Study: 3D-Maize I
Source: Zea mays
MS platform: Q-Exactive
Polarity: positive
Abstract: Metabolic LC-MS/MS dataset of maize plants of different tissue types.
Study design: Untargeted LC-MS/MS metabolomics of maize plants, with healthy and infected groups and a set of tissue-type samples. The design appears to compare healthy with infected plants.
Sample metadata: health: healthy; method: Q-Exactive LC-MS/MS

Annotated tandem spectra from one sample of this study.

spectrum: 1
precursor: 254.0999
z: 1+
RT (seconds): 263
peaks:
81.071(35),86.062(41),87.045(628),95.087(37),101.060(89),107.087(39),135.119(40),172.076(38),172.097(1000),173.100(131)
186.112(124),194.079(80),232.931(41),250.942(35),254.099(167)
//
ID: C10H17NNaO5+; most likely C10H17NO5 as [M+Na]+. No structure assigned. Likely class: Carboxylic acids and derivatives. Another ion of the same compound would help confirm this. Confidence 0.91.
Peak formulas, by exact mass: 87.045 C4H7O2+ | 101.060 C5H9O2+ | 172.097 C8H14NO3+ loss of C2H3NaO2 | 186.112 C9H16NO3+ loss of CHNaO2 | 194.079 C8H13NNaO3+ loss of C2H4O2 | 254.099 C10H17NNaO5+ (precursor)

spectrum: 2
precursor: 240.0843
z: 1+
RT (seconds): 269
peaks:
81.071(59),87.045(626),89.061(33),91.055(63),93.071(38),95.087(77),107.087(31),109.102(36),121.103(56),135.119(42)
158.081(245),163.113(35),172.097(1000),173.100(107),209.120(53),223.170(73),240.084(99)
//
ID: C9H15NNaO5+; most likely C9H15NO5 as [M+Na]+. No structure assigned. Likely class: Carboxylic acids and derivatives. Another ion of the same compound would help confirm this. Confidence 0.92.
Peak formulas, by exact mass: 87.045 C4H7O2+ | 91.055 C7H7+ | 158.081 C7H12NO3+ loss of C2H3NaO2 | 172.097 C8H14NO3+ loss of CHNaO2 | 240.084 C9H15NNaO5+ (precursor)

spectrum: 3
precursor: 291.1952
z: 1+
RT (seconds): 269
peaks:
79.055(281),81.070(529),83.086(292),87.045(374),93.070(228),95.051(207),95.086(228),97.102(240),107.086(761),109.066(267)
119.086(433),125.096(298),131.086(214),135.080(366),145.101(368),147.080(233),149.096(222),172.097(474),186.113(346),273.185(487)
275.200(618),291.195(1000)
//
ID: The ion is C18H27O3+. Confidence 1.00.
Peak formulas, by exact mass: 79.055 C6H7+ | 81.070 C6H9+ | 83.086 C6H11+ | 87.045 C4H7O2+ | 93.070 C7H9+ | 95.086 C7H11+ | 97.102 C7H13+ | 107.086 C8H11+ | 119.086 C9H11+ | 125.096 C8H13O+ | 131.086 C10H11+ | 135.080 C9H11O+ | 145.101 C11H13+ | 147.080 C10H11O+ | 149.096 C10H13O+ | 273.185 C18H25O2+ loss of H2O | 291.195 C18H27O3+ (precursor)

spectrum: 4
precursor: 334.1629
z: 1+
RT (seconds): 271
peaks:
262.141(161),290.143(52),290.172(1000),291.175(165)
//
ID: No confident match or formula.

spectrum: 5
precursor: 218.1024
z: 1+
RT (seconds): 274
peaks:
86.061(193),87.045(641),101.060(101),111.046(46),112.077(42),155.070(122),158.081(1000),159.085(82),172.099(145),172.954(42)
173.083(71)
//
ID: C9H16NO5+; most likely C9H15NO5 as [M+H]+. No structure assigned. Likely class: Carboxylic acids and derivatives. Confidence 0.98.
Ranked candidates for C9H15NO5 [M+H]+: 0.11 2-[2-acetyloxyethyl(formyl)amino]ethyl acetate, CC(=O)OCCN(C=O)CCOC(C)=O | 0.89 not listed
Peak formulas, by exact mass: 86.061 C4H8NO+ | 87.045 C4H7O2+ | 101.060 C5H9O2+ | 155.070 C8H11O3+ loss of CH5NO2 | 158.081 C7H12NO3+ loss of C2H4O2

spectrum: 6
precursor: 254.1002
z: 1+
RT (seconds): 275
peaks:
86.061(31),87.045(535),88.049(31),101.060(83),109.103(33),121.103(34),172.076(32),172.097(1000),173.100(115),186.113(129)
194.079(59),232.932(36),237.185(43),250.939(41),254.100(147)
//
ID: C10H17NNaO5+; most likely C10H17NO5 as [M+Na]+. No structure assigned. Likely class: Carboxylic acids and derivatives. Another ion of the same compound would help confirm this. Confidence 0.91.
Peak formulas, by exact mass: 87.045 C4H7O2+ | 101.060 C5H9O2+ | 172.097 C8H14NO3+ loss of C2H3NaO2 | 186.113 C9H16NO3+ loss of CHNaO2 | 194.079 C8H13NNaO3+ loss of C2H4O2 | 254.100 C10H17NNaO5+ (precursor)

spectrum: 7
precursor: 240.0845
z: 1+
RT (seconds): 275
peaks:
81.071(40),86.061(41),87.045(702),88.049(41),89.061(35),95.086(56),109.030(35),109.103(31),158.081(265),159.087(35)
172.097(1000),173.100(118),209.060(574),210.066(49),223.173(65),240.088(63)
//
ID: C9H15NNaO5+; most likely C9H15NO5 as [M+Na]+. No structure assigned. Likely class: Carboxylic acids and derivatives. Another ion of the same compound would help confirm this. Confidence 0.92.
Peak formulas, by exact mass: 87.045 C4H7O2+ | 95.086 C7H11+ | 158.081 C7H12NO3+ loss of C2H3NaO2 | 172.097 C8H14NO3+ loss of CHNaO2

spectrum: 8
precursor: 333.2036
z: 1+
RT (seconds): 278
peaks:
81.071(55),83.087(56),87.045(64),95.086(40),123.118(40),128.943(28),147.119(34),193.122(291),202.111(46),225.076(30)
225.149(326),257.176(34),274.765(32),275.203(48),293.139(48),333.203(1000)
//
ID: The ion is C18H30NaO4+. Another ion of the same compound would help confirm this. Confidence 0.98.
Peak formulas, by exact mass: 83.087 C6H11+ | 87.045 C4H7O2+ | 95.086 C7H11+ | 123.118 C9H15+ | 193.122 C12H17O2+ | 225.149 C13H21O3+ | 257.176 C14H25O4+ loss of C4H5Na | 333.203 C18H30NaO4+ (precursor)

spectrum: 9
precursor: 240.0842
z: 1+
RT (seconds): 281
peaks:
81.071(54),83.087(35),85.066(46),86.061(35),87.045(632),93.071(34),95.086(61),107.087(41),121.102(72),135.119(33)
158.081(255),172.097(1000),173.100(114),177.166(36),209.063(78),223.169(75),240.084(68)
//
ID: C9H15NNaO5+; most likely C9H15NO5 as [M+Na]+. No structure assigned. Another ion of the same compound would help confirm this. Confidence 0.92.
Peak formulas, by exact mass: 87.045 C4H7O2+ | 95.086 C7H11+ | 158.081 C7H12NO3+ loss of C2H3NaO2 | 172.097 C8H14NO3+ loss of CHNaO2 | 240.084 C9H15NNaO5+ (precursor)

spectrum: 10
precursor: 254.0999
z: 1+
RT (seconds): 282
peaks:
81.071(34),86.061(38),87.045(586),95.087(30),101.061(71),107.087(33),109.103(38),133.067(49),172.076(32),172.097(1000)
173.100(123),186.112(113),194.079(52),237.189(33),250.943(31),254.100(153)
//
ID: C10H17NNaO5+; most likely C10H17NO5 as [M+Na]+. No structure assigned. Likely class: Carboxylic acids and derivatives. Another ion of the same compound would help confirm this. Confidence 0.91.
Peak formulas, by exact mass: 87.045 C4H7O2+ | 172.097 C8H14NO3+ loss of C2H3NaO2 | 186.112 C9H16NO3+ loss of CHNaO2 | 194.079 C8H13NNaO3+ loss of C2H4O2 | 254.100 C10H17NNaO5+ (precursor)

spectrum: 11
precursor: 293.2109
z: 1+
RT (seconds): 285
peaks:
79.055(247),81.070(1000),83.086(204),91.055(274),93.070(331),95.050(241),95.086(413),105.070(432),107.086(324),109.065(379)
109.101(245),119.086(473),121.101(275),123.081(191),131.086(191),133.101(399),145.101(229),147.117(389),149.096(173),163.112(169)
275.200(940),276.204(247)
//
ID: The ion is C18H29O3+. Likely class: Fatty Acyls. Confidence 1.00.
Peak formulas, by exact mass: 79.055 C6H7+ | 81.070 C6H9+ | 83.086 C6H11+ | 91.055 C7H7+ | 93.070 C7H9+ | 95.050 C6H7O+ | 95.086 C7H11+ | 105.070 C8H9+ | 107.086 C8H11+ | 109.065 C7H9O+ | 109.101 C8H13+ | 119.086 C9H11+ | 121.101 C9H13+ | 123.081 C8H11O+ | 131.086 C10H11+ | 133.101 C10H13+ | 145.101 C11H13+ | 147.117 C11H15+ | 149.096 C10H13O+ | 163.112 C11H15O+ | 275.200 C18H27O2+ loss of H2O

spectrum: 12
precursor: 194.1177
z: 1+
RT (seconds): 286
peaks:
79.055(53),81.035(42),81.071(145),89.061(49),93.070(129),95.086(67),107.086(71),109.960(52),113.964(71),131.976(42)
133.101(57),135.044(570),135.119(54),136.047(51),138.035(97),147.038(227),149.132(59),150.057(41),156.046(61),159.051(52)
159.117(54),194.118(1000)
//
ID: The ion is C11H16NO2+. Confidence 0.96.
Peak formulas, by exact mass: 79.055 C6H7+ | 93.070 C7H9+ | 95.086 C7H11+ loss of C4H5NO2 | 107.086 C8H11+ loss of C3H5NO2 | 133.101 C10H13+ loss of CH3NO2 | 135.044 C8H7O2+ loss of C3H9N | 194.118 C11H16NO2+ (precursor)

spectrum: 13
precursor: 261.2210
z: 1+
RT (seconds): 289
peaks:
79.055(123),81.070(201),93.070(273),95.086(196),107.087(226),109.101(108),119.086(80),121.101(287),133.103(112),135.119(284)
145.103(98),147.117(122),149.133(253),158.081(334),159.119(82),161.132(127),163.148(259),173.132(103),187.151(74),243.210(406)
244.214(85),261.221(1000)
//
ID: The ion is C18H29O+. Confidence 1.00.
Peak formulas, by exact mass: 79.055 C6H7+ | 81.070 C6H9+ | 93.070 C7H9+ | 95.086 C7H11+ | 109.101 C8H13+ | 119.086 C9H11+ | 121.101 C9H13+ | 147.117 C11H15+ | 149.133 C11H17+ | 161.132 C12H17+ | 163.148 C12H19+ loss of C6H10O | 173.132 C13H17+ loss of C5H12O | 243.210 C18H27+ loss of H2O | 261.221 C18H29O+ (precursor)

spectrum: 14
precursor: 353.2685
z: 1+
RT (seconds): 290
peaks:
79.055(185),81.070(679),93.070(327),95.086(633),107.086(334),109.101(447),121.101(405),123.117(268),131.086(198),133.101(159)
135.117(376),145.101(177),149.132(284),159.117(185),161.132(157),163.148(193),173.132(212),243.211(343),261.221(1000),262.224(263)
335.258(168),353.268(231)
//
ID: The ion is C21H37O4+. Likely class: Fatty Acyls. Confidence 1.00.
Peak formulas, by exact mass: 79.055 C6H7+ | 81.070 C6H9+ | 93.070 C7H9+ | 95.086 C7H11+ | 107.086 C8H11+ | 109.101 C8H13+ | 121.101 C9H13+ | 123.117 C9H15+ | 131.086 C10H11+ | 133.101 C10H13+ | 135.117 C10H15+ | 145.101 C11H13+ | 149.132 C11H17+ | 159.117 C12H15+ | 161.132 C12H17+ | 163.148 C12H19+ | 173.132 C13H17+ | 243.211 C18H27+ | 261.221 C18H29O+ loss of C3H8O3 | 353.268 C21H37O4+ (precursor)

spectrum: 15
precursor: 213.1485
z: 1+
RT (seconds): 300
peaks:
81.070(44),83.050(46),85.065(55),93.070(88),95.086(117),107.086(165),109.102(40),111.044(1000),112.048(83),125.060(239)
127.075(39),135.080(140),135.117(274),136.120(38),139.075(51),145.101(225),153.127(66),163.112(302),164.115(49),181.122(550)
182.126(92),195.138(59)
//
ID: The ion is C12H21O3+. Confidence 1.00.
Peak formulas, by exact mass: 81.070 C6H9+ | 83.050 C5H7O+ | 85.065 C5H9O+ | 93.070 C7H9+ | 95.086 C7H11+ | 107.086 C8H11+ | 111.044 C6H7O2+ | 125.060 C7H9O2+ loss of C5H12O | 135.080 C9H11O+ loss of C3H10O2 | 135.117 C10H15+ loss of C2H6O3 | 139.075 C8H11O2+ loss of C4H10O | 145.101 C11H13+ loss of CH8O3 | 153.127 C10H17O+ loss of C2H4O2 | 163.112 C11H15O+ loss of CH6O2 | 181.122 C11H17O2+ loss of CH4O | 195.138 C12H19O2+ loss of H2O

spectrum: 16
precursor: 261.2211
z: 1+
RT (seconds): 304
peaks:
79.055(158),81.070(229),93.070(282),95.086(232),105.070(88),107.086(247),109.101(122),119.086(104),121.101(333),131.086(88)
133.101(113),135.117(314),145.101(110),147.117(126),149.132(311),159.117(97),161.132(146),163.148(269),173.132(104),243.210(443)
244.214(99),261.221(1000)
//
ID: The ion is C18H29O+. Possibly formed in the source. Confidence 1.00.
Peak formulas, by exact mass: 79.055 C6H7+ | 81.070 C6H9+ | 93.070 C7H9+ | 95.086 C7H11+ | 105.070 C8H9+ | 107.086 C8H11+ | 109.101 C8H13+ | 119.086 C9H11+ | 121.101 C9H13+ | 131.086 C10H11+ | 133.101 C10H13+ | 135.117 C10H15+ | 145.101 C11H13+ | 147.117 C11H15+ | 149.132 C11H17+ | 159.117 C12H15+ | 161.132 C12H17+ | 163.148 C12H19+ loss of C6H10O | 173.132 C13H17+ loss of C5H12O | 243.210 C18H27+ loss of H2O | 261.221 C18H29O+ (precursor)

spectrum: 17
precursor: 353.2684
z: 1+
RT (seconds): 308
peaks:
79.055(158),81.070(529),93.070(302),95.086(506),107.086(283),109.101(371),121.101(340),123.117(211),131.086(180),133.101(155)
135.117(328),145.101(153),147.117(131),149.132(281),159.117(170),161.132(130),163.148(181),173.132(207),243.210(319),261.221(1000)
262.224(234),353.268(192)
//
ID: The ion is C21H37O4+. Likely class: Fatty Acyls. Confidence 1.00.
Peak formulas, by exact mass: 79.055 C6H7+ | 81.070 C6H9+ | 93.070 C7H9+ | 95.086 C7H11+ | 107.086 C8H11+ | 109.101 C8H13+ | 121.101 C9H13+ | 123.117 C9H15+ | 131.086 C10H11+ | 133.101 C10H13+ | 135.117 C10H15+ | 145.101 C11H13+ | 147.117 C11H15+ | 149.132 C11H17+ | 159.117 C12H15+ | 161.132 C12H17+ | 163.148 C12H19+ | 173.132 C13H17+ | 243.210 C18H27+ | 261.221 C18H29O+ loss of C3H8O3 | 353.268 C21H37O4+ (precursor)

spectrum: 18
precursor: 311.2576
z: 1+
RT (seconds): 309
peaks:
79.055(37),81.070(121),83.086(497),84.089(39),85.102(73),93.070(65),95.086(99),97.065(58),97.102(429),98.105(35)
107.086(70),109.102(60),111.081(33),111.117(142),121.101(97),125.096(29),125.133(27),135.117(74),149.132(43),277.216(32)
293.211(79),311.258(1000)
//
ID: The ion is C19H35O3+. Likely class: Glycerolipids. Confidence 1.00.
Peak formulas, by exact mass: 79.055 C6H7+ | 81.070 C6H9+ | 83.086 C6H11+ | 85.102 C6H13+ | 93.070 C7H9+ | 95.086 C7H11+ | 97.065 C6H9O+ | 97.102 C7H13+ | 107.086 C8H11+ | 109.102 C8H13+ | 111.081 C7H11O+ | 111.117 C8H15+ | 121.101 C9H13+ | 125.096 C8H13O+ | 125.133 C9H17+ | 135.117 C10H15+ | 149.132 C11H17+ | 277.216 C18H29O2+ loss of CH6O | 311.258 C19H35O3+ (precursor)

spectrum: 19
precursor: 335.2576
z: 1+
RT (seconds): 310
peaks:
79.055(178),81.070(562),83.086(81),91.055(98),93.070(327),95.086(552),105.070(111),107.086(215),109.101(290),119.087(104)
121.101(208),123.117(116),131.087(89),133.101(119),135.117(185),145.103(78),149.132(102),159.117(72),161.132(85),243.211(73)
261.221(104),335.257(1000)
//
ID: The ion is C21H35O3+. Possibly formed in the source. Confidence 1.00.
Peak formulas, by exact mass: 79.055 C6H7+ | 81.070 C6H9+ | 83.086 C6H11+ | 91.055 C7H7+ | 93.070 C7H9+ | 95.086 C7H11+ | 105.070 C8H9+ | 107.086 C8H11+ | 109.101 C8H13+ | 121.101 C9H13+ | 123.117 C9H15+ | 133.101 C10H13+ | 135.117 C10H15+ | 149.132 C11H17+ | 159.117 C12H15+ | 161.132 C12H17+ | 243.211 C18H27+ loss of C3H8O3 | 261.221 C18H29O+ loss of C3H6O2 | 335.257 C21H35O3+ (precursor)

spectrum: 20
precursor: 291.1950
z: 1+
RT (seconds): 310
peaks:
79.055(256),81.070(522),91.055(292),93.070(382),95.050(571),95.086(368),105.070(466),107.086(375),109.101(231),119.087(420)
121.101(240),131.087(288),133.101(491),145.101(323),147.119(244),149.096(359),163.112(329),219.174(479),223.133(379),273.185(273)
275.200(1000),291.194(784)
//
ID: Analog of 8-[3-oxo-2-[(E)-pent-2-enyl]cyclopenten-1-yl]octanoic acid (CCC=CCC1=C(CCCCCCCC(=O)O)CCC1=O); mass difference -2.0157, -H2. Formula C18H26O3, [M+H]+. The formula is firmer than the structure.
Peak formulas, by exact mass: 79.055 C6H7+ | 81.070 C6H9+ | 91.055 C7H7+ | 93.070 C7H9+ | 95.050 C6H7O+ | 95.086 C7H11+ | 105.070 C8H9+ | 107.086 C8H11+ | 109.101 C8H13+ | 121.101 C9H13+ | 133.101 C10H13+ | 145.101 C11H13+ | 149.096 C10H13O+ | 163.112 C11H15O+ | 291.194 C18H27O3+ (precursor)

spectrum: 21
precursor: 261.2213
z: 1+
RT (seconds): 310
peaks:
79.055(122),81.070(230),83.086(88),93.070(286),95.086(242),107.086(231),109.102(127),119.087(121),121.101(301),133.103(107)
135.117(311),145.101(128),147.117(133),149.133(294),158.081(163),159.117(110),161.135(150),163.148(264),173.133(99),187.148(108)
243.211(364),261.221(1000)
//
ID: The ion is C18H29O+. Likely class: Fatty Acyls. Confidence 1.00.
Peak formulas, by exact mass: 79.055 C6H7+ | 81.070 C6H9+ | 83.086 C6H11+ | 93.070 C7H9+ | 95.086 C7H11+ | 107.086 C8H11+ | 109.102 C8H13+ | 121.101 C9H13+ | 135.117 C10H15+ | 145.101 C11H13+ | 147.117 C11H15+ | 149.133 C11H17+ | 159.117 C12H15+ | 163.148 C12H19+ loss of C6H10O | 173.133 C13H17+ loss of C5H12O | 187.148 C14H19+ loss of C4H10O | 243.211 C18H27+ loss of H2O | 261.221 C18H29O+ (precursor)

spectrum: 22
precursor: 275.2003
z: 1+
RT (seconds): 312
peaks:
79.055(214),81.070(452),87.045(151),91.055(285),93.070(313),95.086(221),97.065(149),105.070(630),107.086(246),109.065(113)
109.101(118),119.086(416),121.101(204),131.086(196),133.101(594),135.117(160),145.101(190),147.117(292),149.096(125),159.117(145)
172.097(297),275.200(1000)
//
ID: The ion is C18H27O2+. Likely class: Fatty Acyls. Confidence 1.00.
Peak formulas, by exact mass: 79.055 C6H7+ | 81.070 C6H9+ | 87.045 C4H7O2+ | 91.055 C7H7+ | 93.070 C7H9+ | 95.086 C7H11+ | 97.065 C6H9O+ | 105.070 C8H9+ | 107.086 C8H11+ | 109.065 C7H9O+ | 109.101 C8H13+ | 119.086 C9H11+ | 121.101 C9H13+ | 131.086 C10H11+ | 133.101 C10H13+ | 135.117 C10H15+ | 145.101 C11H13+ | 147.117 C11H15+ | 149.096 C10H13O+ | 159.117 C12H15+ | 275.200 C18H27O2+ (precursor)

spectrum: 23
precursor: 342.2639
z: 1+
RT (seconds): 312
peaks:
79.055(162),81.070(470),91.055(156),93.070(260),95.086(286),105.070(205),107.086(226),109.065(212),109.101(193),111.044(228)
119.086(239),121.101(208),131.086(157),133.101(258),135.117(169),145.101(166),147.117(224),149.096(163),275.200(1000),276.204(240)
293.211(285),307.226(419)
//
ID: C19H36NO4+; most likely C19H32O4 as [M+NH4]+. No structure assigned. Confidence 0.99.
Peak formulas, by exact mass: 79.055 C6H7+ | 81.070 C6H9+ | 91.055 C7H7+ | 93.070 C7H9+ | 95.086 C7H11+ | 105.070 C8H9+ | 107.086 C8H11+ | 109.065 C7H9O+ | 109.101 C8H13+ | 111.044 C6H7O2+ | 119.086 C9H11+ | 121.101 C9H13+ | 131.086 C10H11+ | 133.101 C10H13+ | 135.117 C10H15+ | 145.101 C11H13+ | 147.117 C11H15+ | 149.096 C10H13O+ | 275.200 C18H27O2+ loss of CH9NO2 | 307.226 C19H31O3+ loss of H2O + NH3

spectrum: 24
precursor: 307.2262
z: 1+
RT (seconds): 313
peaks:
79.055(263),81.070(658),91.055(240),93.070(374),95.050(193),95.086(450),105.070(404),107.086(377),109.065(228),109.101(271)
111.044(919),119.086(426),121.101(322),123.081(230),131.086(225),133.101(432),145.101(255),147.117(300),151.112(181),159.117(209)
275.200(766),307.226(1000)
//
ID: The ion is C19H31O3+. Confidence 1.00.
Peak formulas, by exact mass: 79.055 C6H7+ | 81.070 C6H9+ | 91.055 C7H7+ | 93.070 C7H9+ | 95.050 C6H7O+ | 95.086 C7H11+ | 105.070 C8H9+ | 107.086 C8H11+ | 109.065 C7H9O+ | 109.101 C8H13+ | 111.044 C6H7O2+ | 119.086 C9H11+ | 121.101 C9H13+ | 123.081 C8H11O+ | 131.086 C10H11+ | 133.101 C10H13+ | 145.101 C11H13+ | 147.117 C11H15+ | 151.112 C10H15O+ | 159.117 C12H15+ | 275.200 C18H27O2+ loss of CH4O | 307.226 C19H31O3+ (precursor)

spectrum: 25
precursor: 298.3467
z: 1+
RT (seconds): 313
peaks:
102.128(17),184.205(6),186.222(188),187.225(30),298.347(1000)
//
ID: The ion is C20H44N+. Likely class: Organonitrogen compounds. Confidence 0.97.
Peak formulas, by exact mass: 102.128 C6H16N+ | 186.222 C12H28N+ | 298.347 C20H44N+ (precursor)
